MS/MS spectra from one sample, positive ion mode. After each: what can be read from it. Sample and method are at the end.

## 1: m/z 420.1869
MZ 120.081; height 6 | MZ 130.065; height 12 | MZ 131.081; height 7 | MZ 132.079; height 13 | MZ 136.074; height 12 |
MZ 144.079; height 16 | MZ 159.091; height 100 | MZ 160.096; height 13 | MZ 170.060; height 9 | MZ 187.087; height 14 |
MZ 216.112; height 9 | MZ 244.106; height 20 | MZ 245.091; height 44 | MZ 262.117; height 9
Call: C19H26N5O6+; most likely C19H25N5O6 as [M+H]+. No structure assigned. Class: Polypeptides. Observed at 2.2 min.
Peak assignments: 120.081 C8H10N+ | 130.065 C9H8N+ | 131.081 C5H11N2O2+ | 132.079 C9H10N+ | 136.074 C6H8N4+• | 144.079 C10H10N+ | 159.091 C10H11N2+ | 170.060 C11H8NO+ | 187.087 C11H11N2O+ | 216.112 C12H14N3O+ | 244.106 C13H14N3O2+ | 245.091 C13H13N2O3+ | 262.117 C13H16N3O3+
Structure candidates for C19H25N5O6 [M+H]+, most likely first: CC(O)C(N)C(=O)NCC(=O)NC(Cc1c[nH]c2ccccc12)C(=O)NCC(=O)O (in silico) 0.08 | CC(O)C(NC(=O)CN)C(=O)NC(Cc1c[nH]c2ccccc12)C(=O)NCC(=O)O (in silico) 0.03 | something else 0.89

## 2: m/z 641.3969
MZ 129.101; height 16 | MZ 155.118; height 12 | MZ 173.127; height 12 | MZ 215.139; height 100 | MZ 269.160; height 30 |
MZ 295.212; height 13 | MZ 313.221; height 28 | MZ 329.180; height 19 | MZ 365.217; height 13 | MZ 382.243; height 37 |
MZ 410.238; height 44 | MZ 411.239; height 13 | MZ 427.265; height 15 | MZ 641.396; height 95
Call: C29H53N8O8+; most likely C29H52N8O8 as [M+H]+. No structure assigned. Observed at 2.3 min.
Peak assignments: 129.101 C6H13N2O+ | 155.118 C8H15N2O+ | 173.127 C8H17N2O2+ | 215.139 C10H19N2O3+ | 313.221 C15H29N4O3+ | 329.180 C14H25N4O5+ | 410.238 C19H32N5O5+ | 641.396 precursor

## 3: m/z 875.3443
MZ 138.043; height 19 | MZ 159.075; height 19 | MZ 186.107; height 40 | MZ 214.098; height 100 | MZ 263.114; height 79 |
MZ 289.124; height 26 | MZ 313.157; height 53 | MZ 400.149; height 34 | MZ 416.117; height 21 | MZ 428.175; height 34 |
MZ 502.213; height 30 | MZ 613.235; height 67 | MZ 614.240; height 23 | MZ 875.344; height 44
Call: Not annotated. Observed at 2.7 min.

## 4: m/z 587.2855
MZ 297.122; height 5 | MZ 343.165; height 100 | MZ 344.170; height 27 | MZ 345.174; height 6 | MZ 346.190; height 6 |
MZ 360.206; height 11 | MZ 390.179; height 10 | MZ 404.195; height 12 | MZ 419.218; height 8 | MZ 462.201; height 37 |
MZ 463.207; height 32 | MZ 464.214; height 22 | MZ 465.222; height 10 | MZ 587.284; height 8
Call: C33H39N4O6+; most likely C33H38N4O6 as [M+H]+. No structure assigned. Class: Tetrapyrroles and derivatives. Observed at 3.1 min.
Peak assignments: 297.122 C17H17N2O3+ | 343.165 C19H23N2O4+ | 346.190 C22H24N3O+ | 360.206 C23H26N3O+ | 390.179 C23H24N3O3+ | 404.195 C24H26N3O3+ | 462.201 C26H28N3O5+ | 463.207 C28H31O6+ | 464.214 C26H30N3O5+ | 465.222 C26H31N3O5+• | 587.284 precursor
Structure candidates for C33H38N4O6 [M+H]+, most likely first: C=CC1=C(C)C(Cc2[nH]c(C=c3[nH]c(=CC4=NC(=O)C(C)C4=CC)c(C)c3CCC(=O)O)c(CCC(=O)O)c2C)NC1=O 0.30 | something else 0.70

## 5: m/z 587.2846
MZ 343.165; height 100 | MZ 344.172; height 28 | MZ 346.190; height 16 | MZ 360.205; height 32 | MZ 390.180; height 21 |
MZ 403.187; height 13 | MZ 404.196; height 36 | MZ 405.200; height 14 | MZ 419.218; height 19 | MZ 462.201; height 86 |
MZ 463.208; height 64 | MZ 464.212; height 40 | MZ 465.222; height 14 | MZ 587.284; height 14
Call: C33H39N4O6+; most likely C33H38N4O6 as [M+H]+. No structure assigned. Class: Tetrapyrroles and derivatives. Observed at 3.2 min.
Peak assignments: 343.165 C19H23N2O4+ | 344.172 C19H24N2O4+• | 346.190 C22H24N3O+ | 360.205 C23H26N3O+ | 390.180 C23H24N3O3+ | 404.196 C24H26N3O3+ | 462.201 C26H28N3O5+ | 463.208 C28H31O6+ | 465.222 C26H31N3O5+• | 587.284 precursor
Structure candidates for C33H38N4O6 [M+H]+, most likely first: C=CC1=C(C)C(Cc2[nH]c(C=c3[nH]c(=CC4=NC(=O)C(C)C4=CC)c(C)c3CCC(=O)O)c(CCC(=O)O)c2C)NC1=O 0.30 | something else 0.70

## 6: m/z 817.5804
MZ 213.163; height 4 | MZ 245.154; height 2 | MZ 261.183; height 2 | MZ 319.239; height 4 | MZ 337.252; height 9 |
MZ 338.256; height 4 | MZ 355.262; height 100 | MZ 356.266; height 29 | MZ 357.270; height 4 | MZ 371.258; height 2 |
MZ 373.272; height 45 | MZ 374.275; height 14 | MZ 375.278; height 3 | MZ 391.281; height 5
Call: Composition C48H81O10+; not identified further. Class: Steroids and steroid derivatives. Observed at 3.4 min.
Peak assignments: 213.163 C16H21+ | 337.252 C24H33O+ | 355.262 C24H35O2+ | 373.272 C24H37O3+ | 391.281 C24H39O4+
Structure candidates for C24H40O5 [2M+H]+, most likely first: cholic acid, CC(CCC(=O)O)C1CCC2C3C(O)CC4CC(O)CCC4(C)C3CC(O)C12C 0.30 | something else 0.70

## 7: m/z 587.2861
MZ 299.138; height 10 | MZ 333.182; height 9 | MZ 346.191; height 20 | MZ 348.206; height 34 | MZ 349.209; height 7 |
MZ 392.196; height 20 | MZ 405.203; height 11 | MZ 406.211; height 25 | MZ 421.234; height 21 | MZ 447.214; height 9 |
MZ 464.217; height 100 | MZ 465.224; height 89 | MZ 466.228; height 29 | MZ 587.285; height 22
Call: C33H39N4O6+; most likely C33H38N4O6 as [M+H]+. No structure assigned. Observed at 3.4 min.
Peak assignments: 299.138 C17H19N2O3+ | 346.191 C22H24N3O+ | 348.206 C22H26N3O+ | 392.196 C23H26N3O3+ | 406.211 C24H28N3O3+ | 447.214 C28H31O5+ | 464.217 C26H30N3O5+ | 465.224 C28H33O6+ | 587.285 precursor
Structure candidates for C33H38N4O6 [M+H]+, most likely first: C=CC1=C(C)C(Cc2[nH]c(C=c3[nH]c(=CC4=NC(=O)C(C)C4=CC)c(C)c3CCC(=O)O)c(CCC(=O)O)c2C)NC1=O 0.22 | something else 0.78

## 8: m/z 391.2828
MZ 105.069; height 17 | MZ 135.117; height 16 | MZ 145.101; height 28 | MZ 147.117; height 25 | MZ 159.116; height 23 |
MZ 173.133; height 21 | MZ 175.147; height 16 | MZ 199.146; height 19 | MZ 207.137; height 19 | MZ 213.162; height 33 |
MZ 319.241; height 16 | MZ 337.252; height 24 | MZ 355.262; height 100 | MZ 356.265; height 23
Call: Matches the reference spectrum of cholic acid. Formula C24H40O5, ion [M+H-H2O]+, structure CC(CCC(=O)O)C1CCC2C3C(O)CC4CC(O)CCC4(C)C3CC(O)C12C. Observed at 3.4 min.
Peak assignments: 105.069 C8H9+ | 135.117 C10H15+ | 145.101 C11H13+ | 147.117 C11H15+ | 159.116 C12H15+ | 173.133 C13H17+ | 175.147 C13H19+ | 199.146 C15H19+ | 207.137 C13H19O2+ | 213.162 C16H21+ | 319.241 C24H31+ loss of H8O4 | 337.252 C24H33O+ loss of 3 H2O | 355.262 C24H35O2+ loss of 2 H2O

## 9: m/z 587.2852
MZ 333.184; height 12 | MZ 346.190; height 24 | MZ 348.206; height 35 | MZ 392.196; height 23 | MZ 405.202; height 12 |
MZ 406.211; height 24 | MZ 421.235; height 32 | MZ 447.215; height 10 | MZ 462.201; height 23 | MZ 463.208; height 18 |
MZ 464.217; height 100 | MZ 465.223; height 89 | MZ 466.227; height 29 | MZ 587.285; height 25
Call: C33H39N4O6+; most likely C33H38N4O6 as [M+H]+. No structure assigned. Class: Tetrapyrroles and derivatives. Observed at 3.4 min.
Peak assignments: 333.184 C23H25O2+ | 346.190 C22H24N3O+ | 348.206 C22H26N3O+ | 392.196 C23H26N3O3+ | 406.211 C24H28N3O3+ | 447.215 C28H31O5+ | 462.201 C26H28N3O5+ | 463.208 C28H31O6+ | 464.217 C26H30N3O5+ | 465.223 C28H33O6+ | 587.285 precursor
Structure candidates for C33H38N4O6 [M+H]+, most likely first: C=CC1=C(C)C(Cc2[nH]c(C=c3[nH]c(=CC4=NC(=O)C(C)C4=CC)c(C)c3CCC(=O)O)c(CCC(=O)O)c2C)NC1=O 0.22 | something else 0.78

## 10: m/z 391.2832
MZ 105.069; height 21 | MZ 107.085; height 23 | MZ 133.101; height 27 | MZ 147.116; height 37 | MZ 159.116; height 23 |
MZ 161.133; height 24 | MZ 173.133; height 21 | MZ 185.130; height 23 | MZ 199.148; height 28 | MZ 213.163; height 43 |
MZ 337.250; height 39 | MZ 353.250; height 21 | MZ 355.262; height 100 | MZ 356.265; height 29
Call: Composition C24H39O4+; not identified further. Class: Steroids and steroid derivatives. Observed at 3.4 min.
Peak assignments: 105.069 C8H9+ | 107.085 C8H11+ | 133.101 C10H13+ | 147.116 C11H15+ | 159.116 C12H15+ | 161.133 C12H17+ | 199.148 C15H19+ | 213.163 C16H21+ | 337.250 C24H33O+ loss of 3 H2O | 355.262 C24H35O2+ loss of 2 H2O

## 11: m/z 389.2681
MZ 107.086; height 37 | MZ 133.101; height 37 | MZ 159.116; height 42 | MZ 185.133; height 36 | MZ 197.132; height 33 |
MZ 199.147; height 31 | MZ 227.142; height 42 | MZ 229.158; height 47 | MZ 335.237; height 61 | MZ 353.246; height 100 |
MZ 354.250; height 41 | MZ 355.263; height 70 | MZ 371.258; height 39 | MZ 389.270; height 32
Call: Composition C24H37O4+; not identified further. Class: Steroids and steroid derivatives. Observed at 3.5 min.
Peak assignments: 107.086 C8H11+ | 133.101 C10H13+ | 159.116 C12H15+ | 197.132 C15H17+ | 199.147 C15H19+ | 227.142 C16H19O+ | 229.158 C16H21O+ | 335.237 C24H31O+ loss of 3 H2O | 353.246 C24H33O2+ loss of 2 H2O | 371.258 C24H35O3+ loss of H2O | 389.270 precursor

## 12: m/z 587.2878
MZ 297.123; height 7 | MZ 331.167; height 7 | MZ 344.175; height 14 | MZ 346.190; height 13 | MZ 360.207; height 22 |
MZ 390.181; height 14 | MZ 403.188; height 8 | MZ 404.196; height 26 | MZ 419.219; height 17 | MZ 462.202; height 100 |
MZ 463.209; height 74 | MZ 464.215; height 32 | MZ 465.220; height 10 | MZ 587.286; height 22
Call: C33H39N4O6+; most likely C33H38N4O6 as [M+H]+. No structure assigned. Class: Tetrapyrroles and derivatives. Observed at 3.5 min.
Peak assignments: 297.123 C17H17N2O3+ | 331.167 C23H23O2+ | 344.175 C22H22N3O+ | 346.190 C22H24N3O+ | 360.207 C23H26N3O+ | 403.188 C26H27O4+ | 404.196 C24H26N3O3+ | 463.209 C28H31O6+ | 587.286 precursor
Structure candidates for C33H38N4O6 [M+H]+, most likely first: C=CC1=C(C)C(=O)NC1=CC1=NC(=Cc2[nH]c(CC3NC(=O)C(CC)=C3C)c(C)c2CCC(=O)O)C(CCC(=O)O)=C1C (in silico) 0.12 | something else 0.88

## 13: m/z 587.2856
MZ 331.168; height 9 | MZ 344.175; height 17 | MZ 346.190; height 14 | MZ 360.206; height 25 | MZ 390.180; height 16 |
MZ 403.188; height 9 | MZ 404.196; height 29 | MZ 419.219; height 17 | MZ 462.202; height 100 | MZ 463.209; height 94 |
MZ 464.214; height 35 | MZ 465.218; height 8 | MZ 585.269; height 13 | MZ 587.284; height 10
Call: C33H39N4O6+; most likely C33H38N4O6 as [M+H]+. No structure assigned. Class: Tetrapyrroles and derivatives. Observed at 3.5 min.
Peak assignments: 331.168 C23H23O2+ | 344.175 C22H22N3O+ | 346.190 C22H24N3O+ | 360.206 C23H26N3O+ | 390.180 C23H24N3O3+ | 403.188 C26H27O4+ | 404.196 C24H26N3O3+ | 463.209 C28H31O6+ | 587.284 precursor
Structure candidates for C33H38N4O6 [M+H]+, most likely first: C=CC1=C(C)C(=O)NC1=CC1=NC(=Cc2[nH]c(CC3NC(=O)C(CC)=C3C)c(C)c2CCC(=O)O)C(CCC(=O)O)=C1C (in silico) 0.12 | something else 0.88

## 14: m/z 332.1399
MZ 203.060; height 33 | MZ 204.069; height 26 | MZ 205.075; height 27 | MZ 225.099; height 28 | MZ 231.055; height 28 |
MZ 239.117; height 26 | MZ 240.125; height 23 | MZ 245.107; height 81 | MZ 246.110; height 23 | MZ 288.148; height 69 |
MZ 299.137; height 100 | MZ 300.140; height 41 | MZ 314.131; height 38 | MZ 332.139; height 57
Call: C17H19FN3O3+; most likely C17H18FN3O3 as [M+H]+. No structure assigned. Class: Quinolines and derivatives. Observed at 3.6 min.
Peak assignments: 231.055 C12H8FN2O2+ | 288.148 C16H19FN3O+ loss of CO2 | 299.137 C17H19N2O3+ loss of FN | 314.131 C17H17FN3O2+ loss of H2O | 332.139 precursor

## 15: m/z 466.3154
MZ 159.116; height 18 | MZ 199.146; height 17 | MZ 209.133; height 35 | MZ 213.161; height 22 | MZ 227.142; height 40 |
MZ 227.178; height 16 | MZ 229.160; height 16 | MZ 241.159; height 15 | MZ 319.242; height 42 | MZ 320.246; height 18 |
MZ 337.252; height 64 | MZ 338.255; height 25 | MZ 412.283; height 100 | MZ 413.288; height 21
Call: Tentative: glycocholic acid (C26H43NO6, [M+H]+), CC(CCC(O)=NCC(=O)O)C1CCC2C3C(O)CC4CC(O)CCC4(C)C3CC(O)C12C, or a close isomer. Alternative with the same formula: glycohyocholic acid (CC(CCC(=O)NCC(=O)O)C1CCC2C3C(O)C(O)C4CC(O)CCC4(C)C3CCC12C). Observed at 3.6 min.
Peak assignments: 159.116 C12H15+ | 209.133 C16H17+ | 227.142 C16H19O+ | 241.159 C17H21O+ | 319.242 C24H31+ | 337.252 C24H33O+ | 412.283 C26H38NO3+ loss of 3 H2O

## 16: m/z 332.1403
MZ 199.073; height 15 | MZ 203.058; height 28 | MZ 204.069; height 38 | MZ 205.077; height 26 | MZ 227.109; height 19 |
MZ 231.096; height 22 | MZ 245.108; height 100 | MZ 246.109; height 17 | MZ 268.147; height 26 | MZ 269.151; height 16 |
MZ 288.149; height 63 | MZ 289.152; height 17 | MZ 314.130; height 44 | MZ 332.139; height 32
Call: C17H19FN3O3+; most likely C17H18FN3O3 as [M+H]+. No structure assigned. Class: Quinolines and derivatives. Observed at 4.1 min.
Peak assignments: 199.073 C11H9N3O+• | 204.069 C11H9FN2O+• | 205.077 C11H10FN2O+ | 227.109 C15H14FN+• | 245.108 C14H14FN2O+ loss of C3H5NO2 | 269.151 C16H19N3O+• | 288.149 C16H19FN3O+ loss of CO2 | 314.130 C17H17FN3O2+ loss of H2O | 332.139 precursor

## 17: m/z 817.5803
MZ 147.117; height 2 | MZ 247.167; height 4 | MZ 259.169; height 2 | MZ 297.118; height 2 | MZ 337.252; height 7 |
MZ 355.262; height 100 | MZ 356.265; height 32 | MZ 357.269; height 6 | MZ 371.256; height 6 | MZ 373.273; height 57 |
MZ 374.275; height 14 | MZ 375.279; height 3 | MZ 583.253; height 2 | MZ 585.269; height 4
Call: Composition C48H81O10+; not identified further. Class: Steroids and steroid derivatives. Observed at 4.2 min.
Peak assignments: 337.252 C24H33O+ | 355.262 C24H35O2+ | 371.256 C24H35O3+ | 373.273 C24H37O3+
Structure candidates for C24H40O5 [2M+H]+, most likely first: cholic acid, CC(CCC(=O)O)C1CCC2C3C(O)CC4CC(O)CCC4(C)C3CC(O)C12C 0.30 | something else 0.70

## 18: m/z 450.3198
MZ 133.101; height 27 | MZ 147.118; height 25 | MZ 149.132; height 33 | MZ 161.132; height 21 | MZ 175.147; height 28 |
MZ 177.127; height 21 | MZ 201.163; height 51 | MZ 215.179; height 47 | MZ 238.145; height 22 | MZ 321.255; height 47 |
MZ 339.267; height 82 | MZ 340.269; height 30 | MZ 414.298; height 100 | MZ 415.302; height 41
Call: Level 3: C26H43NO5 | [M+H]+ | Glycoursodeoxycholic acid or isomer | CC(CCC(=O)NCC(=O)O)C1CCC2C3C(O)CC4CC(O)CCC4(C)C3CCC12C Could also be glycodeoxycholic acid (CC(CCC(=O)NCC(=O)O)C1CCC2C3CCC4CC(O)CCC4(C)C3CC(O)C12C). Compound class: Steroids and steroid derivatives. Observed at 4.3 min.
Peak assignments: 133.101 C10H13+ | 149.132 C11H17+ | 161.132 C12H17+ | 175.147 C13H19+ | 177.127 C12H17O+ | 201.163 C15H21+ | 215.179 C16H23+ | 321.255 C24H33+ | 339.267 C24H35O+ | 414.298 C26H40NO3+ loss of 2 H2O

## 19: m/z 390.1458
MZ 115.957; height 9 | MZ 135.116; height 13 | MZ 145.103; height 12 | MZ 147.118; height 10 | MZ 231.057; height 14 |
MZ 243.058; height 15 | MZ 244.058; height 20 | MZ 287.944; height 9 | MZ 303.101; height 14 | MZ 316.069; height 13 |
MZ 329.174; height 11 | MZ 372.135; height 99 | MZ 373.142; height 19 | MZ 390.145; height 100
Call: Level 4: C20H21F2N3OS | [M+H]+. Observed at 4.5 min.
Peak assignments: 135.116 C10H15+ | 145.103 C8H17S+ | 147.118 C8H16FO+ | 231.057 C12H11N2OS+ | 243.058 C13H11N2OS+ | 244.058 C14H11FNS+ | 303.101 C18H17F2S+ loss of C2H5N3O | 316.069 C16H12F2N3S+ loss of C4H10O | 372.135 C20H20F2N3S+ loss of H2O | 373.142 C20H21F2N3S+• | 390.145 precursor

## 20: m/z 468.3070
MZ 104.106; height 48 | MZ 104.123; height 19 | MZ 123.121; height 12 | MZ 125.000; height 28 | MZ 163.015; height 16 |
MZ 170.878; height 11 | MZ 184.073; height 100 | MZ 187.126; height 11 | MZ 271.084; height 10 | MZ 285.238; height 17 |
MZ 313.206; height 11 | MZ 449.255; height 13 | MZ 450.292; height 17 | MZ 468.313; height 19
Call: Fragments are those of a lysophosphatidylcholine. Mass fits LPC 14:0, C22H46NO7P, as [M+H]+. Observed at 5.3 min.
Peak assignments: 104.106 C5H14NO+ | 125.000 C2H6O4P+ | 163.015 C5H8O4P+ | 184.073 C5H15NO4P+

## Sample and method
Sample origin: Homo sapiens
MS platform: maXis
Preparation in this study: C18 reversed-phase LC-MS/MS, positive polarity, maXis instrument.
This injection: clinical group: inflammatory bowel disease; material: stool; method: C18 LC-MS/MS, positive mode, maXis
Project: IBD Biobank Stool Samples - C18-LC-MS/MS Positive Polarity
